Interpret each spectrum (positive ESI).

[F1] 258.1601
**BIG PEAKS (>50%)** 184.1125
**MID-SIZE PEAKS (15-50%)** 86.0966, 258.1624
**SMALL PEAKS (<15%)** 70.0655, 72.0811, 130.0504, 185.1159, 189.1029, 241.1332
Tentative composition C15H20N3O+. It comes off at 148 s.
Assigned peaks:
70.0655 = C4H8N+ (loss of C11H12N2O)
72.0811 = C4H10N+ (loss of C11H10N2O)
86.0966 = C5H12N+ (loss of C10H8N2O)
184.1125 = C13H14N+ (loss of C2H6N2O)
189.1029 = C11H13N2O+ (loss of C4H7N)
241.1332 = C15H17N2O+ (loss of NH3)
258.1624 = C15H20N3O+ precursor

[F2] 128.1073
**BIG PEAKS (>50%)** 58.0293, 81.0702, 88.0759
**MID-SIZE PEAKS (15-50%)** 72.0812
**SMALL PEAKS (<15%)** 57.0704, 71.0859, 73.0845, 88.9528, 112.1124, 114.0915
Ion formula C7H14NO+; adduct and structure open. It comes off at 153 s.
Assigned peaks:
57.0704 = C4H9+ (loss of C3H5NO)
58.0293 = C2H4NO+ (loss of C5H10)
71.0859 = C5H11+ (loss of C2H3NO)
72.0812 = C4H10N+ (loss of C3H4O)
81.0702 = C6H9+ (loss of CH5NO)
88.0759 = C4H10NO+ (loss of C3H4)
114.0915 = C6H12NO+ (loss of CH2)

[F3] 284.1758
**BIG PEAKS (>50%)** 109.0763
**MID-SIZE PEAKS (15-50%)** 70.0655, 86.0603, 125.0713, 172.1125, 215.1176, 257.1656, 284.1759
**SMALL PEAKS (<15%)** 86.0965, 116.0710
Tentative composition C17H22N3O+. Another ion of the same compound would help confirm this. It comes off at 166 s.
Assigned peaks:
70.0655 = C4H8N+
86.0603 = C4H8NO+ (loss of C13H14N2)
86.0965 = C5H12N+ (loss of C12H10N2O)
109.0763 = C6H9N2+ (loss of C11H13NO)
125.0713 = C6H9N2O+ (loss of C11H13N)
172.1125 = C12H14N+ (loss of C5H8N2O)
215.1176 = C13H15N2O+ (loss of C4H7N)
257.1656 = C16H21N2O+ (loss of HCN)
284.1759 = C17H22N3O+ precursor

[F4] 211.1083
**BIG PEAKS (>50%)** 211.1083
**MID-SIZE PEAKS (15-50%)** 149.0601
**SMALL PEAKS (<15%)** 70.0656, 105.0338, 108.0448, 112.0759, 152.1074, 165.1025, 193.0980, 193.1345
Ion formula C10H15N2O3+; adduct and structure open. It comes off at 129 s.
Assigned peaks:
70.0656 = C4H8N+ (loss of C6H7NO3)
105.0338 = C7H5O+ (loss of C3H10N2O2)
108.0448 = C6H6NO+ (loss of C4H9NO2)
112.0759 = C6H10NO+ (loss of C4H5NO2)
149.0601 = C9H9O2+ (loss of CH6N2O)
152.1074 = C9H14NO+ (loss of CHNO2)
165.1025 = C9H13N2O+ (loss of CH2O2)
193.0980 = C10H13N2O2+ (loss of H2O)
211.1083 = C10H15N2O3+ precursor

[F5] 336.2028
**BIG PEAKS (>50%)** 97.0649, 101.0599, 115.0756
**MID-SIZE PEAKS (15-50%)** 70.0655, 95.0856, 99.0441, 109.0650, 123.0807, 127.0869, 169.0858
Ion formula C15H30NO7+; adduct and structure open. It comes off at 162 s.
Assigned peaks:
95.0856 = C7H11+
97.0649 = C6H9O+
99.0441 = C5H7O2+
101.0599 = C5H9O2+
109.0650 = C7H9O+
115.0756 = C6H11O2+
123.0807 = C8H11O+
169.0858 = C9H13O3+ (loss of C6H17NO4)

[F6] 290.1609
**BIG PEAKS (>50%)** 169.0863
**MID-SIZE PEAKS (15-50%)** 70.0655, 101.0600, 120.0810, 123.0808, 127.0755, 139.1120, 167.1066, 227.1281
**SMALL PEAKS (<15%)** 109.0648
Ion formula C13H24NO6+; adduct and structure open. It comes off at 160 s.
Assigned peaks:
101.0600 = C5H9O2+ (loss of C8H15NO4)
109.0648 = C7H9O+ (loss of C6H15NO5)
123.0808 = C8H11O+ (loss of C5H13NO5)
127.0755 = C7H11O2+ (loss of C6H13NO4)
139.1120 = C9H15O+ (loss of C4H9NO5)
167.1066 = C10H15O2+ (loss of C3H9NO4)
169.0863 = C9H13O3+ (loss of C4H11NO3)
227.1281 = C12H19O4+ (loss of CH5NO2)

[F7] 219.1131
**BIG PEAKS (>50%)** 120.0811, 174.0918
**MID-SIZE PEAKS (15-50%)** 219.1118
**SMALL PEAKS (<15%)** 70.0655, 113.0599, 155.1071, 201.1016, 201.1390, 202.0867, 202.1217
C12H15N2O2+; most likely C12H14N2O2 as [M+H]+. No structure assigned. It comes off at 157 s.
Structure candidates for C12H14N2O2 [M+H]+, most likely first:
39% 3-phenyl-2-(prop-2-enoylamino)propanamide, C=CC(=O)NC(Cc1ccccc1)C(N)=O
8% 2-amino-3-phenyl-N-prop-2-enoylpropanamide, C=CC(=O)NC(=O)C(N)Cc1ccccc1
53% other
Assigned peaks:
70.0655 = C4H8N+ (loss of C8H7NO2)
113.0599 = C6H9O2+ (loss of C6H6N2)
120.0811 = C8H10N+ (loss of C4H5NO2)
174.0918 = C11H12NO+ (loss of CH3NO)
202.0867 = C12H12NO2+ (loss of NH3)
219.1118 = C12H15N2O2+ precursor

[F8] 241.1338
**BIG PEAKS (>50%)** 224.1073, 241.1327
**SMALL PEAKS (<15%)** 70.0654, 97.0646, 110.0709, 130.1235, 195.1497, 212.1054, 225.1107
Ion formula C15H17N2O+; adduct and structure open. It comes off at 157 s.
Assigned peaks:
224.1073 = C15H14NO+ (loss of NH3)
241.1327 = C15H17N2O+ precursor

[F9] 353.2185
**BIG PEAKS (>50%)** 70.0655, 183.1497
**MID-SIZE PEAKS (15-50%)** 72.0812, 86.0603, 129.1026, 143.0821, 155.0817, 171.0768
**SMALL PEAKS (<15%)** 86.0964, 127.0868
C17H29N4O4+; most likely C17H28N4O4 as [M+H]+. No structure assigned. Class: Carboxylic acids and derivatives. It comes off at 148 s.
Assigned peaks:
70.0655 = C4H8N+
72.0812 = C4H10N+
86.0603 = C4H8NO+
86.0964 = C5H12N+
127.0868 = C6H11N2O+
129.1026 = C6H13N2O+
143.0821 = C6H11N2O2+
155.0817 = C7H11N2O2+ (loss of C10H18N2O2)
171.0768 = C7H11N2O3+ (loss of C10H18N2O)
183.1497 = C10H19N2O+ (loss of C7H10N2O3)

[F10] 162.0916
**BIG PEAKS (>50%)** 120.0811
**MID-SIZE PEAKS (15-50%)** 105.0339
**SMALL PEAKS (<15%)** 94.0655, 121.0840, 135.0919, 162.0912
Ion formula C10H12NO+; adduct and structure open. It comes off at 132 s.
Assigned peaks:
105.0339 = C7H5O+ (loss of C3H7N)
120.0811 = C8H10N+ (loss of C2H2O)
162.0912 = C10H12NO+ precursor

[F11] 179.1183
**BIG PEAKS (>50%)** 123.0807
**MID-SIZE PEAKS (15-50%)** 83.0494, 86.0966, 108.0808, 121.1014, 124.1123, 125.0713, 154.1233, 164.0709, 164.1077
Ion formula C10H15N2O+; adduct and structure open. It comes off at 164 s.
Assigned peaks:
83.0494 = C5H7O+ (loss of C5H8N2)
86.0966 = C5H12N+ (loss of C5H3NO)
108.0808 = C7H10N+ (loss of C3H5NO)
121.1014 = C9H13+ (loss of CH2N2O)
123.0807 = C8H11O+ (loss of C2H4N2)
124.1123 = C8H14N+ (loss of C2HNO)
125.0713 = C6H9N2O+ (loss of C4H6)

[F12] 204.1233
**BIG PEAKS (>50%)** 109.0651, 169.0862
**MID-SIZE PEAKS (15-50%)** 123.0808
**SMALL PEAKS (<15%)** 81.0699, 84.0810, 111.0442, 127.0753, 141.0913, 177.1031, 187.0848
C9H18NO4+; most likely C9H14O4 as [M+NH4]+. No structure assigned. It comes off at 132 s.
Structure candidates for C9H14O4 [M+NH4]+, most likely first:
6% 3-(2,2-dimethyl-5-oxooxolan-3-yl)propanoic acid, CC1(C)OC(=O)CC1CCC(=O)O
4% 3-hydroxy-5,5-dimethyl-3-(2-oxopropyl)oxolan-2-one, CC(=O)CC1(O)CC(C)(C)OC1=O
90% other
Assigned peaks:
81.0699 = C6H9+ (loss of C3H9NO4)
109.0651 = C7H9O+ (loss of C2H9NO3)
111.0442 = C6H7O2+ (loss of C3H11NO2)
123.0808 = C8H11O+ (loss of CH7NO3)
127.0753 = C7H11O2+ (loss of C2H7NO2)
141.0913 = C8H13O2+ (loss of CH5NO2)
169.0862 = C9H13O3+ (loss of H2O + NH3)

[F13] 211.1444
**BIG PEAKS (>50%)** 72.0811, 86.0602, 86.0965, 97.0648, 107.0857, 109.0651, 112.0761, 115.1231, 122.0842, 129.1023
Tentative composition C11H19N2O2+. It comes off at 160 s.
Assigned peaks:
72.0811 = C4H10N+ (loss of C7H9NO2)
86.0602 = C4H8NO+ (loss of C7H11NO)
86.0965 = C5H12N+ (loss of C6H7NO2)
97.0648 = C6H9O+ (loss of C5H10N2O)
107.0857 = C8H11+ (loss of C3H8N2O2)
109.0651 = C7H9O+ (loss of C4H10N2O)
112.0761 = C6H10NO+ (loss of C5H9NO)
115.1231 = C6H15N2+ (loss of C5H4O2)
122.0842 = C7H10N2+•
129.1023 = C6H13N2O+ (loss of C5H6O)

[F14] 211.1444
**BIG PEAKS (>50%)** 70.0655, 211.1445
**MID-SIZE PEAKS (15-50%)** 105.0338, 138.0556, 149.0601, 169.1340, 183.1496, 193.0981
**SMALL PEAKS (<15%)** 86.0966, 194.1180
C11H19N2O2+; most likely C11H18N2O2 as [M+H]+. No structure assigned. It comes off at 139 s.
Structure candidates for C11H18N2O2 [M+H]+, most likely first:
29% Cyclo(proline-leucine), CC(C)CC1NC(=O)C2CCCN2C1=O
71% other
Assigned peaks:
70.0655 = C4H8N+ (loss of C7H11NO2)
86.0966 = C5H12N+ (loss of C6H7NO2)
105.0338 = C7H5O+ (loss of C4H14N2O)
138.0556 = C7H8NO2+ (loss of C4H11N)
169.1340 = C9H17N2O+ (loss of C2H2O)
183.1496 = C10H19N2O+ (loss of CO)
194.1180 = C11H16NO2+ (loss of NH3)
211.1445 = C11H19N2O2+ precursor

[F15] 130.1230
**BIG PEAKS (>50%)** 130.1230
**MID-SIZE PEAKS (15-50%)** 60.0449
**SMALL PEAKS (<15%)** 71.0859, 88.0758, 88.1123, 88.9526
C7H16NO+; most likely C7H15NO as [M+H]+. No structure assigned. It comes off at 160 s.
Structure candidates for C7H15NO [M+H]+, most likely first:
7% N-pentylacetamide, CCCCCNC(C)=O
4% N-(3-Methylbutyl)acetamide, CC(=O)NCCC(C)C
89% other
Assigned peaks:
60.0449 = C2H6NO+ (loss of C5H10)
71.0859 = C5H11+ (loss of C2H5NO)
88.0758 = C4H10NO+ (loss of C3H6)
88.1123 = C5H14N+ (loss of C2H2O)
130.1230 = C7H16NO+ precursor

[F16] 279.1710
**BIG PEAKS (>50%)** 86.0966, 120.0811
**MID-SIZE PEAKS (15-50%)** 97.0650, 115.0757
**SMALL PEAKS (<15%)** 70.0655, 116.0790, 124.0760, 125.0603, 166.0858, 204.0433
C15H23N2O3+; most likely C15H22N2O3 as [M+H]+. No structure assigned. It comes off at 154 s.
Assigned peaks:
70.0655 = C4H8N+
86.0966 = C5H12N+ (loss of C10H11NO3)
97.0650 = C6H9O+ (loss of C9H14N2O2)
115.0757 = C6H11O2+ (loss of C9H12N2O)
120.0811 = C8H10N+ (loss of C7H13NO3)
124.0760 = C7H10NO+ (loss of C8H13NO2)
125.0603 = C7H9O2+ (loss of C8H14N2O)
166.0858 = C9H12NO2+ (loss of C6H11NO)

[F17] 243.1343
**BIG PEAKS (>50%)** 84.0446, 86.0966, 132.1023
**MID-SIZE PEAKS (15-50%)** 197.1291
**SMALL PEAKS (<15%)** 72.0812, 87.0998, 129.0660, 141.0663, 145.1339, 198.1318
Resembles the [M+H]+ spectrum of Pyroglutamylvaline (CC(C)C(NC(=O)C1CCC(=O)N1)C(=O)O, m/z 229.1183); the precursor differs by +CH2. So [M+H]+ of C11H18N2O4. The link is tentative. It comes off at 137 s.
Assigned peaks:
72.0812 = C4H10N+ (loss of C7H9NO4)
84.0446 = C4H6NO+ (loss of C7H13NO3)
86.0966 = C5H12N+ (loss of C6H7NO4)
129.0660 = C5H9N2O2+ (loss of C6H10O2)
132.1023 = C6H14NO2+ (loss of C5H5NO2)
197.1291 = C10H17N2O2+ (loss of CH2O2)

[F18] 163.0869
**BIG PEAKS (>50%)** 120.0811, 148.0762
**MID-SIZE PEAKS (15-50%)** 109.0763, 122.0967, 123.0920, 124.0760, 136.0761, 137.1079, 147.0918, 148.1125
Ion formula C9H11N2O+; adduct and structure open. It comes off at 137 s.
Assigned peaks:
109.0763 = C6H9N2+ (loss of C3H2O)
120.0811 = C8H10N+ (loss of HNCO)
124.0760 = C7H10NO+ (loss of C2HN)
136.0761 = C8H10NO+ (loss of HCN)

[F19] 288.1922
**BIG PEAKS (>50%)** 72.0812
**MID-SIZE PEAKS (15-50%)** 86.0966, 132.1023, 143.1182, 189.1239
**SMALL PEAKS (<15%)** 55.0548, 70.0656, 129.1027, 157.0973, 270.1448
C13H26N3O4+; most likely C13H25N3O4 as [M+H]+. No structure assigned. It comes off at 131 s.
Structure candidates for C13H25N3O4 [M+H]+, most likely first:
36% Val-Gly-Ile, CCC(C)C(NC(=O)CNC(=O)C(N)C(C)C)C(=O)O
9% Val-Gly-Leu, CC(C)CC(NC(=O)CNC(=O)C(N)C(C)C)C(=O)O
55% other
Assigned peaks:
55.0548 = C4H7+
70.0656 = C4H8N+
72.0812 = C4H10N+
86.0966 = C5H12N+
129.1027 = C6H13N2O+ (loss of C7H13NO3)
132.1023 = C6H14NO2+ (loss of C7H12N2O2)
143.1182 = C7H15N2O+ (loss of C6H11NO3)
157.0973 = C7H13N2O2+ (loss of C6H13NO2)
189.1239 = C8H17N2O3+ (loss of C5H9NO)

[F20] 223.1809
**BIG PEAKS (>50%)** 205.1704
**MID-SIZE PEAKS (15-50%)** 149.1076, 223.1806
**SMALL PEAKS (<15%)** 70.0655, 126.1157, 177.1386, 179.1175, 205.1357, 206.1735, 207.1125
C13H23N2O+; most likely C13H22N2O as [M+H]+. No structure assigned. It comes off at 153 s.
Assigned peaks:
70.0655 = C4H8N+ (loss of C9H15NO)
149.1076 = C9H13N2+ (loss of C4H10O)
177.1386 = C11H17N2+ (loss of C2H6O)
179.1175 = C10H15N2O+ (loss of C3H8)
205.1704 = C13H21N2+ (loss of H2O)
223.1806 = C13H23N2O+ precursor

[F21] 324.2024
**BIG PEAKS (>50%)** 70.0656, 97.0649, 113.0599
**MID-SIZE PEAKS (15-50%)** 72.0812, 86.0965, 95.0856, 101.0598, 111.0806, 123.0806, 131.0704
Ion formula C14H30NO7+; adduct and structure open. It comes off at 168 s.
Assigned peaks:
95.0856 = C7H11+
97.0649 = C6H9O+
101.0598 = C5H9O2+
111.0806 = C7H11O+
113.0599 = C6H9O2+
123.0806 = C8H11O+
131.0704 = C6H11O3+ (loss of C8H19NO4)

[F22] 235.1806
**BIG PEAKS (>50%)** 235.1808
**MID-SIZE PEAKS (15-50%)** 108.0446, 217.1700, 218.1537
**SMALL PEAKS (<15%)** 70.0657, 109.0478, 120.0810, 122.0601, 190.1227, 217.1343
C14H23N2O+; most likely C14H22N2O as [M+H]+. No structure assigned. It comes off at 167 s.
Assigned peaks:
70.0657 = C4H8N+ (loss of C10H15NO)
108.0446 = C6H6NO+ (loss of C8H17N)
120.0810 = C8H10N+ (loss of C6H13NO)
122.0601 = C7H8NO+ (loss of C7H15N)
190.1227 = C12H16NO+ (loss of C2H7N)
217.1700 = C14H21N2+ (loss of H2O)
218.1537 = C14H20NO+ (loss of NH3)
235.1808 = C14H23N2O+ precursor

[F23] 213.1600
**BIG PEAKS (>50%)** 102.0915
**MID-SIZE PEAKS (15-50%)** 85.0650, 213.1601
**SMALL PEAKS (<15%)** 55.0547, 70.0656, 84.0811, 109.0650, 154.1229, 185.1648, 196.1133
Ion formula C11H21N2O2+; adduct and structure open. It comes off at 165 s.
Assigned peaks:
55.0547 = C4H7+ (loss of C7H14N2O2)
70.0656 = C4H8N+ (loss of C7H13NO2)
84.0811 = C5H10N+ (loss of C6H11NO2)
85.0650 = C5H9O+ (loss of C6H12N2O)
102.0915 = C5H12NO+ (loss of C6H9NO)
109.0650 = C7H9O+ (loss of C4H12N2O)
154.1229 = C9H16NO+ (loss of C2H5NO)
185.1648 = C10H21N2O+ (loss of CO)
213.1601 = C11H21N2O2+ precursor

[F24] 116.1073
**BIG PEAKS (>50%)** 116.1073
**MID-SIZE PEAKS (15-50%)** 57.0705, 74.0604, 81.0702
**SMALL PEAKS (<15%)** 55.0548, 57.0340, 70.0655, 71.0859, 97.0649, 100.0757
Ion formula C6H14NO+; adduct and structure open. It comes off at 134 s.
Assigned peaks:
55.0548 = C4H7+ (loss of C2H7NO)
57.0340 = C3H5O+ (loss of C3H9N)
57.0705 = C4H9+ (loss of C2H5NO)
70.0655 = C4H8N+ (loss of C2H6O)
71.0859 = C5H11+ (loss of CH3NO)
74.0604 = C3H8NO+ (loss of C3H6)
81.0702 = C6H9+ (loss of H2O + NH3)
100.0757 = C5H10NO+ (loss of CH4)
116.1073 = C6H14NO+ precursor

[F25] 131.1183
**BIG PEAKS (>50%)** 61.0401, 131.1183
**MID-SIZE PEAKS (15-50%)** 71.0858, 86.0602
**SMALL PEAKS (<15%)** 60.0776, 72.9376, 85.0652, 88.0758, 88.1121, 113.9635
C6H15N2O+; most likely C6H14N2O as [M+H]+. No structure assigned. It comes off at 133 s.
Assigned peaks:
71.0858 = C5H11+ (loss of CH4N2O)
85.0652 = C5H9O+ (loss of CH6N2)
86.0602 = C4H8NO+ (loss of C2H7N)
88.0758 = C4H10NO+ (loss of C2H5N)
88.1121 = C5H14N+ (loss of HNCO)
131.1183 = C6H15N2O+ precursor

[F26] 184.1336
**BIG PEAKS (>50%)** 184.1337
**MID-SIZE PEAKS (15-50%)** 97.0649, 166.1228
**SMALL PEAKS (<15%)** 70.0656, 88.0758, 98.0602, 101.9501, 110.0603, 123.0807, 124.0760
Ion formula C10H18NO2+; adduct and structure open. It comes off at 165 s.
Assigned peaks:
70.0656 = C4H8N+ (loss of C6H10O2)
88.0758 = C4H10NO+ (loss of C6H8O)
97.0649 = C6H9O+ (loss of C4H9NO)
98.0602 = C5H8NO+ (loss of C5H10O)
110.0603 = C6H8NO+ (loss of C4H10O)
123.0807 = C8H11O+ (loss of C2H7NO)
124.0760 = C7H10NO+ (loss of C3H8O)
166.1228 = C10H16NO+ (loss of H2O)
184.1337 = C10H18NO2+ precursor

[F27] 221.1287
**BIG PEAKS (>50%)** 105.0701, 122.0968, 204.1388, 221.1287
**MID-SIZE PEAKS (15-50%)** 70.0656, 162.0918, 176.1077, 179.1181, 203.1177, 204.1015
C12H17N2O2+; most likely C12H16N2O2 as [M+H]+. No structure assigned. It comes off at 156 s.
Assigned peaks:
70.0656 = C4H8N+ (loss of C8H9NO2)
105.0701 = C8H9+ (loss of C4H8N2O2)
122.0968 = C8H12N+ (loss of C4H5NO2)
162.0918 = C10H12NO+ (loss of C2H5NO)
176.1077 = C11H14NO+ (loss of CH3NO)
179.1181 = C10H15N2O+ (loss of C2H2O)
203.1177 = C12H15N2O+ (loss of H2O)
204.1015 = C12H14NO2+ (loss of NH3)
221.1287 = C12H17N2O2+ precursor

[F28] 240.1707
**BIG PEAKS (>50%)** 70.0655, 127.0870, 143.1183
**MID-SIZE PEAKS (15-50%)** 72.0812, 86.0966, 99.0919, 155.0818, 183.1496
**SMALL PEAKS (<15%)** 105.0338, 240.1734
Ion formula C12H22N3O2+; adduct and structure open. It comes off at 147 s.
Assigned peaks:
70.0655 = C4H8N+ (loss of C8H14N2O2)
72.0812 = C4H10N+ (loss of C8H12N2O2)
86.0966 = C5H12N+ (loss of C7H10N2O2)
99.0919 = C5H11N2+ (loss of C7H11NO2)
105.0338 = C7H5O+ (loss of C5H17N3O)
127.0870 = C6H11N2O+ (loss of C6H11NO)
143.1183 = C7H15N2O+ (loss of C5H7NO)
155.0818 = C7H11N2O2+ (loss of C5H11N)
183.1496 = C10H19N2O+ (loss of C2H3NO)
240.1734 = C12H22N3O2+ precursor

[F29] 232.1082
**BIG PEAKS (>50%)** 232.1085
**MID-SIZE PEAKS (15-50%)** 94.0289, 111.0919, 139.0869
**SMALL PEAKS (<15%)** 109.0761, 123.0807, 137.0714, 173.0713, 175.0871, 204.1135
C12H14N3O2+; most likely C12H13N3O2 as [M+H]+. No structure assigned. It comes off at 146 s.
Assigned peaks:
94.0289 = C5H4NO+ (loss of C7H10N2O)
109.0761 = C6H9N2+ (loss of C6H5NO2)
111.0919 = C6H11N2+ (loss of C6H3NO2)
123.0807 = C8H11O+ (loss of C4H3N3O)
137.0714 = C7H9N2O+ (loss of C5H5NO)
139.0869 = C7H11N2O+ (loss of C5H3NO)
173.0713 = C10H9N2O+ (loss of C2H5NO)
175.0871 = C10H11N2O+ (loss of C2H3NO)
204.1135 = C11H14N3O+ (loss of CO)
232.1085 = C12H14N3O2+ precursor

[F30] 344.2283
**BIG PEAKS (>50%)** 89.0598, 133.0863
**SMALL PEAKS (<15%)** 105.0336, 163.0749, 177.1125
C14H30O8, seen as [M+NH4]+; assigned to heptaethylene glycol, OCCOCCOCCOCCOCCOCCOCCO. It comes off at 131 s.
Structure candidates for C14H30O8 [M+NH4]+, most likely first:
95% heptaethylene glycol, OCCOCCOCCOCCOCCOCCOCCO
5% other
Assigned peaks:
89.0598 = C4H9O2+ (*CCOCCO)
105.0336 = C7H5O+
133.0863 = C6H13O3+ (*CCOCCOCCO)
163.0749 = C10H11O2+ (loss of C4H23NO6)
177.1125 = C8H17O4+ (*CCOCCOCCOCCO)

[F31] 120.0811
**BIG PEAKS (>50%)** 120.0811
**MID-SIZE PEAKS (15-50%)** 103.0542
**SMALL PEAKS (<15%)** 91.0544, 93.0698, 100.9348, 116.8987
Ion formula C8H10N+; adduct and structure open. It comes off at 131 s.
Assigned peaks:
91.0544 = C7H7+ (loss of CH3N)
93.0698 = C7H9+ (loss of HCN)
103.0542 = C8H7+ (loss of NH3)
120.0811 = C8H10N+ precursor

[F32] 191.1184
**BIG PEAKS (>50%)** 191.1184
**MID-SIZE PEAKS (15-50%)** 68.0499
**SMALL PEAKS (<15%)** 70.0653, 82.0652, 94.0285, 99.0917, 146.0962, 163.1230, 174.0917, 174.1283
Ion formula C11H15N2O+; adduct and structure open. It comes off at 149 s.
Assigned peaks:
68.0499 = C4H6N+ (loss of C7H9NO)
70.0653 = C4H8N+ (loss of C7H7NO)
82.0652 = C5H8N+ (loss of C6H7NO)
94.0285 = C5H4NO+ (loss of C6H11N)
99.0917 = C5H11N2+ (loss of C6H4O)
146.0962 = C10H12N+ (loss of CH3NO)
163.1230 = C10H15N2+ (loss of CO)
174.0917 = C11H12NO+ (loss of NH3)
191.1184 = C11H15N2O+ precursor

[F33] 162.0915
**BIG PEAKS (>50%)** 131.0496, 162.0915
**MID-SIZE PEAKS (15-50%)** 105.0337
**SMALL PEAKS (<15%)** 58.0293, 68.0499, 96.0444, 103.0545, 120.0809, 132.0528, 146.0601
Ion formula C10H12NO+; adduct and structure open. It comes off at 160 s.
Assigned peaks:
58.0293 = C2H4NO+ (loss of C8H8)
68.0499 = C4H6N+ (loss of C6H6O)
96.0444 = C5H6NO+ (loss of C5H6)
103.0545 = C8H7+ (loss of C2H5NO)
105.0337 = C7H5O+ (loss of C3H7N)
120.0809 = C8H10N+ (loss of C2H2O)
131.0496 = C9H7O+ (loss of CH5N)
146.0601 = C9H8NO+ (loss of CH4)
162.0915 = C10H12NO+ precursor

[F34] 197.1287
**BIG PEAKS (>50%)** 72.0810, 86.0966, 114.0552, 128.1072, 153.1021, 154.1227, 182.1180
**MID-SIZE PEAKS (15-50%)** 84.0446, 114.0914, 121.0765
Tentative composition C10H17N2O2+. It comes off at 161 s.
Assigned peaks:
72.0810 = C4H10N+ (loss of C6H7NO2)
84.0446 = C4H6NO+ (loss of C6H11NO)
86.0966 = C5H12N+ (loss of C5H5NO2)
114.0552 = C5H8NO2+ (loss of C5H9N)
114.0914 = C6H12NO+ (loss of C4H5NO)
121.0765 = C7H9N2+ (loss of C3H8O2)
128.1072 = C7H14NO+ (loss of C3H3NO)
153.1021 = C8H13N2O+ (loss of C2H4O)
154.1227 = C9H16NO+ (loss of HNCO)

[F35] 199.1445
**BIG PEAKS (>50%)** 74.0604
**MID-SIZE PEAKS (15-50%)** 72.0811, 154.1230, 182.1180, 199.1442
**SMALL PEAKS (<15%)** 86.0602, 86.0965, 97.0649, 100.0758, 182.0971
Ion formula C10H19N2O2+; adduct and structure open. It comes off at 148 s.
Assigned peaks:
72.0811 = C4H10N+ (loss of C6H9NO2)
74.0604 = C3H8NO+ (loss of C7H11NO)
86.0602 = C4H8NO+ (loss of C6H11NO)
86.0965 = C5H12N+ (loss of C5H7NO2)
97.0649 = C6H9O+ (loss of C4H10N2O)
100.0758 = C5H10NO+ (loss of C5H9NO)
154.1230 = C9H16NO+ (loss of CH3NO)
182.1180 = C10H16NO2+ (loss of NH3)
199.1442 = C10H19N2O2+ precursor

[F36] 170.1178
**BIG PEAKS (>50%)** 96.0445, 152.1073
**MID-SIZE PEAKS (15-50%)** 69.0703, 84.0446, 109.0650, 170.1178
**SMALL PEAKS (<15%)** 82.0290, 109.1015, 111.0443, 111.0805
Ion formula C9H16NO2+; adduct and structure open. It comes off at 143 s.
Assigned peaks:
69.0703 = C5H9+ (loss of C4H7NO2)
82.0290 = C4H4NO+ (loss of C5H12O)
84.0446 = C4H6NO+ (loss of C5H10O)
96.0445 = C5H6NO+ (loss of C4H10O)
109.0650 = C7H9O+ (loss of C2H7NO)
109.1015 = C8H13+ (loss of CH3NO2)
111.0443 = C6H7O2+ (loss of C3H9N)
111.0805 = C7H11O+ (loss of C2H5NO)
152.1073 = C9H14NO+ (loss of H2O)
170.1178 = C9H16NO2+ precursor

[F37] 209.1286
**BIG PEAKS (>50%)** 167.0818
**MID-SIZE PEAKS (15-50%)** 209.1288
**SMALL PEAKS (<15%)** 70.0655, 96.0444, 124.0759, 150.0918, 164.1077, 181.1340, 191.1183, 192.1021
Ion formula C11H17N2O2+; adduct and structure open. It comes off at 162 s.
Assigned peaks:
70.0655 = C4H8N+ (loss of C7H9NO2)
96.0444 = C5H6NO+ (loss of C6H11NO)
124.0759 = C7H10NO+ (loss of C4H7NO)
150.0918 = C9H12NO+ (loss of C2H5NO)
164.1077 = C10H14NO+ (loss of CH3NO)
167.0818 = C8H11N2O2+ (loss of C3H6)
181.1340 = C10H17N2O+ (loss of CO)
191.1183 = C11H15N2O+ (loss of H2O)
192.1021 = C11H14NO2+ (loss of NH3)
209.1288 = C11H17N2O2+ precursor

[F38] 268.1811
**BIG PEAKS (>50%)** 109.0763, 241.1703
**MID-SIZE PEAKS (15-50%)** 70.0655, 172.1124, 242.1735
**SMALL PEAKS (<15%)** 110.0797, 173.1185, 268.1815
Ion formula C17H22N3+; adduct and structure open. It comes off at 162 s.
Assigned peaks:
70.0655 = C4H8N+ (loss of C13H14N2)
109.0763 = C6H9N2+ (loss of C11H13N)
172.1124 = C12H14N+ (loss of C5H8N2)
241.1703 = C16H21N2+ (loss of HCN)
268.1815 = C17H22N3+ precursor

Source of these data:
Organism: Homo sapiens
Instrument: Q Exactive
Run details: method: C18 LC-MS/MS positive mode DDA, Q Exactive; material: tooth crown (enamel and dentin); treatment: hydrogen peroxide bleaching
Study: phase 3 300 human teeth samples
MassIVE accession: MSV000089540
